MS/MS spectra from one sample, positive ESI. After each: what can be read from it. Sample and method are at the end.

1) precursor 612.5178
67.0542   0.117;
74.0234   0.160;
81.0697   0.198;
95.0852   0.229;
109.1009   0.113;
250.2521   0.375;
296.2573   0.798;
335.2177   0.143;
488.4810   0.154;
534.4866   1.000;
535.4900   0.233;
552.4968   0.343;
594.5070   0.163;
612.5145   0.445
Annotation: Formula C36H69NO6 ([M+H]+), rings plus double bonds: 3. No structure assigned. tR 8.9 min.
Peak assignments: 612.5145 = C36H70NO6+ precursor; 594.5070 = C36H68NO5+ (loss of H2O); 552.4968 = C34H66NO4+ (loss of C2H4O2); 534.4866 = C34H64NO3+ (loss of C2H6O3); 488.4810 = C33H62NO+; 296.2573 = C18H34NO2+; 250.2521 = C17H32N+; 109.1009 = C8H13+; 95.0852 = C7H11+; 81.0697 = C6H9+; 74.0234 = C2H4NO2+; 67.0542 = C5H7+

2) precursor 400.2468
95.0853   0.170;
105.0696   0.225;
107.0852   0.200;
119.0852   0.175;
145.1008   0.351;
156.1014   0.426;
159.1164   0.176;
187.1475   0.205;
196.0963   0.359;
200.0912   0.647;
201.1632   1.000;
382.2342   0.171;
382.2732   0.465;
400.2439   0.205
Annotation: Ion C24H34NO4+, likely [M+H]+ of C24H33NO4; structure open. tR 8.9 min.
Structure candidates for C24H33NO4 [M+H]+, most likely first: CC=CC=CC1C=CC2CC(C)CCC2C1(C)C(=O)C1C(=O)NC(C(C)O)C1=O 0.17; CC=CC=CC1C=CC2CC(C)CCC2C1(C)C(=O)C1=C(O)C(CO)N(C)C1=O (in silico) 0.07; other 0.76
Peak assignments: 400.2439 = C24H34NO4+ precursor; 201.1632 = C15H21+; 200.0912 = C9H14NO4+; 196.0963 = C10H14NO3+; 187.1475 = C14H19+; 159.1164 = C12H15+; 156.1014 = C8H14NO2+; 145.1008 = C11H13+; 119.0852 = C9H11+; 107.0852 = C8H11+; 105.0696 = C8H9+; 95.0853 = C7H11+

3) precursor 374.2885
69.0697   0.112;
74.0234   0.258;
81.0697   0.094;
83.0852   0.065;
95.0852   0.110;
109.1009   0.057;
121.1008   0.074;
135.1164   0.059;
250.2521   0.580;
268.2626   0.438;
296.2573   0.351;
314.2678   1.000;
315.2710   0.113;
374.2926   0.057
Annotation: Ion C20H40NO5+, likely [M+H]+ of C20H39NO5; structure open. tR 9.0 min.
Structure candidates for C20H39NO5 [M+H]+, most likely first: CCCCCCCCCCCCCC(CC(O)C(N)C(=O)O)OC(C)=O (in silico) 0.12; other 0.88
Peak assignments: 374.2926 = C20H40NO5+ precursor; 314.2678 = C18H36NO3+ (loss of C2H4O2); 296.2573 = C18H34NO2+ (loss of C2H6O3); 268.2626 = C17H34NO+; 250.2521 = C17H32N+; 135.1164 = C10H15+; 109.1009 = C8H13+; 95.0852 = C7H11+; 83.0852 = C6H11+; 81.0697 = C6H9+; 74.0234 = C2H4NO2+; 69.0697 = C5H9+

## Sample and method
Organism or sample type: Alternaria
Instrument: Q Exactive
Extract: ethyl acetate
Method: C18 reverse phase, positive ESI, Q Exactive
Time: 3 weeks
Material: fungal culture extract
Data set: Chemical and Genetic Fungal Diversity
Keywords: LCMS, ALTERNARIA
Accession: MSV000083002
